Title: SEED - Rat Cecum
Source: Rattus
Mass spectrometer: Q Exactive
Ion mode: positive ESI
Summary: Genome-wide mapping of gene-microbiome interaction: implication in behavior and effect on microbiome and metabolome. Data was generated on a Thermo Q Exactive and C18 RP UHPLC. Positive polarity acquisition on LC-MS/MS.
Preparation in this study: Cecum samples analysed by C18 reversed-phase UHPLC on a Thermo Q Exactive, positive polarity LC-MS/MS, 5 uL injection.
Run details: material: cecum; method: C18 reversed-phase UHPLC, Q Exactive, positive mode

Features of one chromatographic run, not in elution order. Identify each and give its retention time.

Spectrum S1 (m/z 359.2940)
1) (67.0544,19) (C5H7+)
2) (81.0699,56) (C6H9+)
3) (93.0697,24) (C7H9+)
4) (95.0854,72) (C7H11+)
5) (107.0853,41) (C8H11+)
6) (109.1008,41) (C8H13+)
7) (121.1010,48) (C9H13+)
8) (135.1164,93) (C10H15+)
9) (149.1322,71) (C11H17+)
10) (163.1474,35) (C12H19+)
11) (177.1271,15) (C12H17O+)
12) (189.1635,16) (C14H21+)
13) (195.1371,27) (C12H19O2+)
14) (359.2937,100) (C24H39O2+ precursor)
Result: Level 2: Lithocholic acid | C24H40O3 | [M+H-H2O]+ | CC(CCC(=O)O)C1CCC2C3CCC4CC(O)CCC4(C)C3CCC12C. Compound class: Lipids and lipid-like molecules / Steroids and steroid derivatives. Retention 6.6 min.

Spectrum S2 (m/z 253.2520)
1) (55.0546,11) (C4H7+)
2) (57.0702,100) (C4H9+)
3) (67.0544,24) (C5H7+)
4) (69.0704,9) (C5H9+)
5) (71.0857,99) (C5H11+)
6) (73.0649,12) (C4H9O+)
7) (81.0699,72) (C6H9+)
8) (83.0855,7) (C6H11+)
9) (95.0854,31) (C7H11+)
10) (97.1010,12) (C7H13+)
11) (109.1009,29) (C8H13+)
12) (123.1167,46) (C9H15+)
13) (141.1272,54) (C9H17O+)
14) (253.2526,28) (C17H33O+ precursor)
Result: Ion formula C17H33O+; adduct and structure open. Class: Fatty Acyls. Retention 7.2 min.

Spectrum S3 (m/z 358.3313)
1) (53.0682,7)
2) (53.9965,7) (C2NO+)
3) (60.0447,46) (C2H6NO+)
4) (68.9671,8)
5) (81.0699,11) (C6H9+)
6) (88.0756,12) (C4H10NO+)
7) (95.0855,14) (C7H11+)
8) (97.1018,8) (C7H13+)
9) (140.1064,8) (C8H14NO+)
10) (273.7560,10)
11) (280.2999,41) (C19H38N+ (loss of C2H6O3))
12) (298.3151,12)
13) (340.3204,100) (C21H42NO2+ (loss of H2O))
Result: [M+H]+ of Cer 21:0;O2, C21H43NO3. Retention 7.3 min.

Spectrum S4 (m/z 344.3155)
1) (60.0448,71) (C2H6NO+)
2) (66.0414,5)
3) (67.0544,12) (C5H7+)
4) (81.0699,15) (C6H9+)
5) (83.0853,9) (C6H11+)
6) (95.0852,34) (C7H11+)
7) (216.9502,7)
8) (234.8048,7)
9) (247.1659,8)
10) (266.2833,53) (C18H36N+ (loss of C2H6O3))
11) (284.2951,14) (C18H38NO+ (loss of C2H4O2))
12) (308.2956,14) (C20H38NO+ (loss of 2 H2O))
13) (326.3045,100) (C20H40NO2+ (loss of H2O))
Result: [M+H]+ of Cer 20:0;O2, C20H41NO3. Retention 7.0 min.

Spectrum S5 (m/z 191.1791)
1) (55.0546,5) (C4H7+)
2) (69.0701,16) (C5H9+)
3) (81.0699,10) (C6H9+)
4) (83.0855,10) (C6H11+)
5) (93.0698,18) (C7H9+ (loss of C7H14))
6) (95.0854,51) (C7H11+ (loss of C7H12))
7) (97.1010,8) (C7H13+ (loss of C7H10))
8) (107.0854,32) (C8H11+ (loss of C6H12))
9) (109.1010,27) (C8H13+ (loss of C6H10))
10) (121.1010,60) (C9H13+ (loss of C5H10))
11) (135.1165,48) (C10H15+ (loss of C4H8))
12) (148.1120,16)
13) (149.1323,12) (C11H17+ (loss of C3H6))
14) (191.1790,100) (C14H23+ precursor)
Result: Ion formula C14H23+; adduct and structure open. Retention 7.6 min.

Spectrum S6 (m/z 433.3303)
1) (85.0647,6) (C5H9O+)
2) (113.0592,7) (C6H9O2+)
3) (147.1171,5) (C11H15+)
4) (159.1164,7) (C12H15+)
5) (161.1320,7) (C12H17+)
6) (173.1321,6) (C13H17+)
7) (255.2101,90) (C19H27+)
8) (256.2132,7)
9) (273.2206,100) (C19H29O+)
10) (274.2235,9)
11) (357.2768,6) (C24H37O2+ (loss of C3H8O2))
12) (394.6985,5)
13) (415.3191,21) (C27H43O3+ (loss of H2O))
14) (433.3301,19) (C27H45O4+ precursor)
Result: Ion formula C27H45O4+; adduct and structure open. Retention 6.5 min.

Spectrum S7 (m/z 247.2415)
1) (67.0545,20) (C5H7+)
2) (69.0701,14) (C5H9+)
3) (79.0543,14) (C6H7+)
4) (81.0698,31) (C6H9+)
5) (93.0697,33) (C7H9+)
6) (95.0853,33) (C7H11+)
7) (107.0853,31) (C8H11+)
8) (109.1009,17) (C8H13+)
9) (121.1010,52) (C9H13+)
10) (135.1166,42) (C10H15+)
11) (149.1322,36) (C11H17+ (loss of C7H14))
12) (163.1481,25) (C12H19+ (loss of C6H12))
13) (191.1793,13) (C14H23+ (loss of C4H8))
14) (247.2414,100) (C18H31+ precursor)
Result: Ion formula C18H31+; adduct and structure open. Retention 6.9 min.

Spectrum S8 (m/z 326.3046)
1) (50.9285,5)
2) (60.0447,52) (C2H6NO+)
3) (67.0550,10) (C5H7+)
4) (81.0701,24) (C6H9+)
5) (83.0857,7) (C6H11+)
6) (95.0162,23)
7) (95.0855,13) (C7H11+)
8) (102.0552,7) (C4H8NO2+)
9) (109.1010,9) (C8H13+)
10) (266.2836,27) (C18H36N+ (loss of C2H4O2))
11) (284.2924,21)
12) (308.2940,12) (C20H38NO+ (loss of H2O))
13) (326.3047,100) (C20H40NO2+ precursor)
Result: Ion formula C20H40NO2+; adduct and structure open. Retention 7.0 min.

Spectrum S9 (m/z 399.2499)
1) (55.0546,39) (C4H7+)
2) (57.0703,93) (C4H9+)
3) (59.0495,5) (C3H7O+)
4) (69.8817,3)
5) (83.0856,31) (C6H11+)
6) (98.9841,22) (H4O4P+)
7) (101.0961,47) (C6H13O+)
8) (122.0277,4)
9) (124.9994,8) (C2H6O4P+)
10) (143.0104,22) (C2H8O5P+)
11) (189.9426,4)
12) (199.0725,100) (C6H16O5P+)
13) (246.0620,5)
14) (299.1605,29) (C12H28O6P+)
Result: Tri(butoxyethyl)phosphate, CCCCOCCOP(=O)(OCCOCCCC)OCCOCCCC; C18H39O7P, [M+H]+. No standard was run. Class: Organic phosphoric acids and derivatives. Retention 6.5 min.
Ranked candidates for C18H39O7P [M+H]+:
  Tri(butoxyethyl)phosphate, CCCCOCCOP(=O)(OCCOCCCC)OCCOCCCC 97%
  something else 3%

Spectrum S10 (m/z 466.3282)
1) (52.9335,3)
2) (84.0807,8) (C5H10N+)
3) (165.1430,4)
4) (294.3146,100) (C20H40N+)
5) (295.3166,12)
6) (312.3247,41) (C20H42NO+)
7) (313.6741,4)
8) (396.1445,4)
9) (448.3196,6) (C23H47NO5P+ (loss of H2O))
10) (466.3310,19) (C23H49NO6P+ precursor)
Result: Ion C23H49NO6P+, likely [M+H]+ of C23H48NO6P; structure open. Class: Glycerophospholipids. Retention 7.0 min.
Ranked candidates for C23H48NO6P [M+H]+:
  CCCCCCCCC=CCCCCCCCCNCCOP(=O)(O)OCC(O)CO (in silico) 9%
  something else 91%

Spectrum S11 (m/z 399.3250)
1) (81.0698,28) (C6H9+)
2) (95.0854,35) (C7H11+)
3) (107.0853,23) (C8H11+)
4) (109.1009,32) (C8H13+)
5) (121.1008,23) (C9H13+)
6) (133.1008,19) (C10H13+)
7) (135.1166,32) (C10H15+)
8) (147.1165,26) (C11H15+)
9) (149.1323,21) (C11H17+)
10) (161.1320,38) (C12H17+)
11) (175.1481,25) (C13H19+)
12) (203.1788,25) (C15H23+)
13) (215.1797,28) (C16H23+)
14) (399.3246,100) (C27H43O2+ precursor)
Result: Ion C27H43O2+, likely [M+H-2H2O]+ of C27H46O4; structure open. Class: Steroids and steroid derivatives. Retention 6.7 min.
Ranked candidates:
  3beta,7beta-Dihydroxy-5beta-cholestan-26-oic acid, CC(CCCC(C)C1CCC2C3C(O)CC4CC(O)CCC4(C)C3CCC12C)C(=O)O as [M+H-2H2O]+ 21%
  3-hydroxy-5-cholestenoic acid, CC(CCCC(C)C1CCC2C3CC=C4CC(O)CCC4(C)C3CCC12C)C(=O)O as [M+H-H2O]+ 20%
  something else 59%

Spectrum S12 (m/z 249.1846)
1) (54.9163,4)
2) (95.0855,9) (C7H11+)
3) (109.1011,8) (C8H13+)
4) (133.1010,27) (C10H13+)
5) (147.1163,12) (C11H15+)
6) (203.1794,100) (C15H23+ (loss of CH2O2))
7) (233.7854,6)
8) (249.1834,17) (C16H25O2+ precursor)
Result: Ion C16H25O2+, likely [M+H]+ of C16H24O2; structure open. Retention 7.5 min.
Ranked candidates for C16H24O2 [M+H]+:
  CC1(C)CCCC2(C)C3CCOC(=O)C3=CCC12 6%
  CC1=CCC2C(C)(C)CCCC23C(=O)OCCC13 4%
  CC(C)C1CCC2(C)C(C)CC=C3C(=O)OC1C32 3%
  something else 87%

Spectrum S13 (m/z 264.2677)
1) (57.0702,7) (C4H9+)
2) (73.0308,6)
3) (82.0652,9) (C5H8N+)
4) (83.0856,9) (C6H11+)
5) (87.9768,8)
6) (123.1171,9) (C9H15+)
7) (207.2665,8)
8) (264.2677,100) (C18H34N+ precursor)
Result: Ion formula C18H34N+; adduct and structure open. Retention 6.8 min.
Ranked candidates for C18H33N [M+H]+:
  oleonitrile, CCCCCCCCC=CCCCCCCCC#N 9%
  C=C(C)C(CC)CCCC(C)(C)N1C=CC(C)(C)C1 4%
  octadec-11-enenitrile, CCCCCCC=CCCCCCCCCCC#N 4%
  something else 83%

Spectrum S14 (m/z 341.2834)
1) (81.0701,12) (C6H9+)
2) (93.0694,9) (C7H9+)
3) (95.0855,9) (C7H11+)
4) (107.0855,9) (C8H11+)
5) (109.1011,9) (C8H13+)
6) (135.1164,20) (C10H15+)
7) (159.1168,8) (C12H15+)
8) (173.1317,8) (C13H17+)
9) (187.1479,11) (C14H19+)
10) (213.1634,11) (C16H21+)
11) (301.1409,37)
12) (323.2730,90) (C24H35+ (loss of H2O))
13) (324.2779,11)
14) (341.2829,100) (C24H37O+ precursor)
Result: Ion formula C24H37O+; adduct and structure open. Class: Steroids and steroid derivatives. Retention 6.8 min.
Ranked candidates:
  CC(CCC=O)C1CCC2C3CCC4CC(O)CCC4(C)C3=CCC12C as [M+H-H2O]+ 4%
  CC(=O)CCCC1CCC2C3CC=C4CC(O)CCC4(C)C3CCC12C as [M+H-H2O]+ 3%
  Lithocholic acid, CC(CCC(=O)O)C1CCC2C3CCC4CC(O)CCC4(C)C3CCC12C as [M+H-2H2O]+ 3%
  something else 90%

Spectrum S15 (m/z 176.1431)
1) (79.0543,4) (C6H7+ (loss of C6H11N))
2) (81.0699,5) (C6H9+ (loss of C6H9N))
3) (93.0701,4) (C7H9+ (loss of C5H9N))
4) (95.0856,14) (C7H11+ (loss of C5H7N))
5) (107.0851,10) (C8H11+ (loss of C4H7N))
6) (121.1008,18) (C9H13+ (loss of C3H5N))
7) (133.1011,5) (C10H13+ (loss of C2H5N))
8) (134.0963,23) (C9H12N+ (loss of C3H6))
9) (135.0442,5)
10) (135.1167,10) (C10H15+ (loss of C2H3N))
11) (160.1117,3) (C11H14N+ (loss of CH4))
12) (176.1429,100) (C12H18N+ precursor)
Result: Ion formula C12H18N+; adduct and structure open. Retention 6.7 min.

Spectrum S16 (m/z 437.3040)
1) (95.0856,27) (C7H11+)
2) (107.0853,27) (C8H11+)
3) (119.0856,29) (C9H11+)
4) (145.1010,35) (C11H13+)
5) (147.1166,22) (C11H15+)
6) (159.1168,27) (C12H15+)
7) (161.1320,31) (C12H17+)
8) (173.1324,31) (C13H17+)
9) (185.1324,96) (C14H17+)
10) (187.1476,45) (C14H19+)
11) (199.1476,30) (C15H19+)
12) (231.1380,28) (C15H19O2+)
13) (233.1533,43) (C15H21O2+)
14) (437.3049,100) (C29H41O3+ precursor)
Result: Ion formula C29H41O3+; adduct and structure open. Retention 6.5 min.

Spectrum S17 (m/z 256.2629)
1) (57.0702,3) (C4H9+)
2) (71.0858,2) (C5H11+)
3) (72.0225,2)
4) (74.0596,2) (C3H8NO+)
5) (88.0757,11) (C4H10NO+)
6) (102.0910,3) (C5H12NO+)
7) (140.0679,5)
8) (178.9646,2)
9) (256.2628,100) (C16H34NO+ precursor)
Result: Palmitamide, CCCCCCCCCCCCCCCC(N)=O or a close isomer (C16H33NO, [M+H]+). Class: Fatty Acyls. Retention 7.6 min.
Ranked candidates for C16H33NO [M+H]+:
  Palmitamide, CCCCCCCCCCCCCCCC(N)=O 92%
  something else 8%

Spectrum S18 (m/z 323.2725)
1) (81.0700,6) (C6H9+)
2) (93.0698,5) (C7H9+)
3) (95.0854,5) (C7H11+)
4) (107.0858,4) (C8H11+)
5) (109.1010,4) (C8H13+)
6) (121.1011,4) (C9H13+)
7) (145.1013,5) (C11H13+)
8) (147.1169,4) (C11H15+)
9) (159.1166,6) (C12H15+)
10) (187.1487,4) (C14H19+)
11) (199.1478,4) (C15H19+)
12) (213.1639,13) (C16H21+)
13) (227.1795,5) (C17H23+ (loss of C7H12))
14) (323.2732,100) (C24H35+ precursor)
Result: Ion formula C24H35+; adduct and structure open. Retention 6.6 min.

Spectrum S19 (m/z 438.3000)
1) (69.0702,8) (C5H9+)
2) (84.0809,12) (C5H10N+)
3) (95.0853,7) (C7H11+)
4) (109.1009,4) (C8H13+)
5) (159.1170,4) (C12H15+)
6) (161.1324,4) (C12H17+)
7) (175.1478,8) (C13H19+)
8) (201.1634,4) (C15H21+)
9) (266.2835,100) (C18H36N+)
10) (267.2870,12)
11) (284.2943,47) (C18H38NO+)
12) (285.2978,5)
13) (420.2878,21) (C21H43NO5P+ (loss of H2O))
14) (438.2963,20) (C21H45NO6P+ precursor)
Result: [M+H]+ of LPE O-16:1, C21H44NO6P. Retention 6.4 min.

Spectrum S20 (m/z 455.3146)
1) (55.0547,22) (C4H7+)
2) (83.0492,29) (C5H7O+)
3) (95.0853,13) (C7H11+)
4) (119.0853,15) (C9H11+)
5) (145.1009,15) (C11H13+)
6) (149.0960,100) (C10H13O+)
7) (155.0105,13)
8) (159.1168,11) (C12H15+)
9) (161.1325,14) (C12H17+)
10) (185.1320,32) (C14H17+)
11) (187.1481,20) (C14H19+)
12) (233.1529,13) (C15H21O2+)
13) (409.3104,27) (C28H41O2+ (loss of CH2O2))
14) (437.3065,22)
Result: Ion formula C29H43O4+; adduct and structure open. Retention 6.5 min.

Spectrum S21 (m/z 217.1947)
1) (95.0855,42) (C7H11+)
2) (105.0698,27) (C8H9+)
3) (107.0855,32) (C8H11+)
4) (109.1009,42) (C8H13+)
5) (119.0855,25) (C9H11+ (loss of C7H14))
6) (121.1007,26) (C9H13+ (loss of C7H12))
7) (123.1164,22) (C9H15+ (loss of C7H10))
8) (133.1012,22) (C10H13+ (loss of C6H12))
9) (135.9262,28)
10) (147.1166,31) (C11H15+ (loss of C5H10))
11) (153.9373,41)
12) (161.1318,39) (C12H17+ (loss of C4H8))
13) (175.1482,11) (C13H19+ (loss of C3H6))
14) (217.1949,100) (C16H25+ precursor)
Result: Ion formula C16H25+; adduct and structure open. Retention 7.7 min.

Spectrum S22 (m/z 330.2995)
1) (60.0447,61) (C2H6NO+)
2) (67.0545,9) (C5H7+)
3) (69.0699,6) (C5H9+)
4) (81.0698,27) (C6H9+)
5) (83.0853,9) (C6H11+)
6) (95.0853,25) (C7H11+)
7) (97.1010,10) (C7H13+)
8) (109.1010,8) (C8H13+)
9) (252.2684,50) (C17H34N+ (loss of C2H6O3))
10) (253.2701,8)
11) (270.2782,20) (C17H36NO+ (loss of C2H4O2))
12) (294.2766,9)
13) (312.2884,100) (C19H38NO2+ (loss of H2O))
14) (313.2924,11)
Result: Ion C19H40NO3+, likely [M+H]+ of C19H39NO3; structure open. Class: Sphingolipids. Retention 6.7 min.

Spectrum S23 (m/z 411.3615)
1) (81.0700,34) (C6H9+)
2) (95.0854,63) (C7H11+)
3) (107.0851,44) (C8H11+)
4) (109.1010,34) (C8H13+)
5) (121.1013,38) (C9H13+)
6) (149.1327,53) (C11H17+)
7) (161.1332,21)
8) (163.1481,75) (C12H19+)
9) (175.1464,19)
10) (177.1631,46) (C13H21+)
11) (189.1635,26) (C14H21+)
12) (203.1795,35) (C15H23+)
13) (231.2105,15) (C17H27+)
14) (411.3617,100) (C29H47O+ precursor)
Result: Ion formula C29H47O+; adduct and structure open. Class: Prenol lipids. Retention 7.6 min.

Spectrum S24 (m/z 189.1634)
1) (50.0122,3)
2) (81.0698,6) (C6H9+)
3) (91.0542,4) (C7H7+ (loss of C7H14))
4) (95.0855,23) (C7H11+ (loss of C7H10))
5) (105.0697,15) (C8H9+ (loss of C6H12))
6) (107.0603,3)
7) (107.0853,8) (C8H11+ (loss of C6H10))
8) (119.0853,36) (C9H11+ (loss of C5H10))
9) (133.1010,38) (C10H13+ (loss of C4H8))
10) (147.1164,26) (C11H15+ (loss of C3H6))
11) (149.0235,20)
12) (161.1328,9) (C12H17+ (loss of C2H4))
13) (189.1633,100) (C14H21+ precursor)
Result: Ion formula C14H21+; adduct and structure open. Retention 6.3 min.

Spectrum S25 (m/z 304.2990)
1) (55.9372,5)
2) (58.0655,7) (C3H8N+)
3) (91.0540,56) (C7H7+)
4) (212.2366,28) (C14H30N+ (loss of C7H8))
5) (304.2990,100) (C21H38N+ precursor)
Result: Benzododecinium, CCCCCCCCCCCC[N+](C)(C)Cc1ccccc1 or a close isomer (C21H38N, [M]+). Class: Benzene and substituted derivatives. Retention 6.4 min.
Ranked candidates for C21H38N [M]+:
  Benzododecinium, CCCCCCCCCCCC[N+](C)(C)Cc1ccccc1 97%
  something else 3%

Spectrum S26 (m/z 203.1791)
1) (81.0700,7) (C6H9+)
2) (93.0698,6) (C7H9+)
3) (95.0853,32) (C7H11+)
4) (105.0696,8) (C8H9+ (loss of C7H14))
5) (107.0854,19) (C8H11+ (loss of C7H12))
6) (109.1011,21) (C8H13+ (loss of C7H10))
7) (111.9685,7)
8) (119.0851,32) (C9H11+ (loss of C6H12))
9) (121.1010,7) (C9H13+ (loss of C6H10))
10) (133.1008,23) (C10H13+ (loss of C5H10))
11) (147.1167,34) (C11H15+ (loss of C4H8))
12) (159.1165,7) (C12H15+ (loss of C3H8))
13) (161.1322,22) (C12H17+ (loss of C3H6))
14) (203.1790,100) (C15H23+ precursor)
Result: Ion formula C15H23+; adduct and structure open. Retention 6.3 min.

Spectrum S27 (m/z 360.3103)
1) (60.0447,100) (C2H6NO+)
2) (81.0705,5) (C6H9+)
3) (86.0601,6) (C4H8NO+)
4) (95.0856,5) (C7H11+)
5) (102.0551,22) (C4H8NO2+)
6) (135.1173,7) (C10H15+)
7) (264.2680,63) (C18H34N+ (loss of C2H8O4))
8) (265.2529,24) (C18H33O+ (loss of C2H9NO3))
9) (282.2784,82) (C18H36NO+ (loss of C2H6O3))
10) (283.2851,6)
11) (300.2889,8) (C18H38NO2+ (loss of C2H4O2))
12) (306.2802,5)
13) (324.2906,20) (C20H38NO2+ (loss of 2 H2O))
14) (342.2997,80) (C20H40NO3+ (loss of H2O))
Result: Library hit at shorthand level: Cer 20:0;O3 | C20H41NO4 | [M+H]+. Compound class: ceramide. Retention 6.4 min.

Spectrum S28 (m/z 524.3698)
1) (60.0813,6) (C3H10N+)
2) (86.0963,20) (C5H12N+)
3) (104.1068,100) (C5H14NO+)
4) (124.9997,10) (C2H6O4P+)
5) (184.0730,98) (C5H15NO4P+)
6) (185.0769,3)
7) (341.3042,2)
8) (506.3587,2)
9) (524.3704,7) (C26H55NO7P+ precursor)
Result: Fragments are those of a lysophosphatidylcholine. Mass fits LPC 18:0, C26H54NO7P, as [M+H]+. Retention 6.9 min.

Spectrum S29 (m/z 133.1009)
1) (63.0878,2)
2) (79.0542,2) (C6H7+ (loss of C4H6))
3) (89.0018,21)
4) (91.0541,20) (C7H7+ (loss of C3H6))
5) (92.8999,3)
6) (98.0071,5)
7) (99.8685,2)
8) (105.0699,45) (C8H9+ (loss of C2H4))
9) (117.9589,3)
10) (131.0853,4)
11) (133.1010,100) (C10H13+ precursor)
Result: Ion formula C10H13+; adduct and structure open. Retention 7.7 min.

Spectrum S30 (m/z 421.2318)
1) (141.0882,3) (C6H14NaO2+)
2) (146.9814,58) (C2H5NaO4P+)
3) (203.0436,8) (C6H13NaO4P+)
4) (221.0549,14) (C6H15NaO5P+)
5) (321.1426,39) (C12H27NaO6P+)
6) (421.2315,100) (C18H39NaO7P+ precursor)
Result: Ion C18H39NaO7P+, likely [M+Na]+ of C18H39O7P; structure open. Class: Organic phosphoric acids and derivatives. Retention 6.5 min.
Ranked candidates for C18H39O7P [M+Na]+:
  Tri(butoxyethyl)phosphate, CCCCOCCOP(=O)(OCCOCCCC)OCCOCCCC 17%
  something else 83%
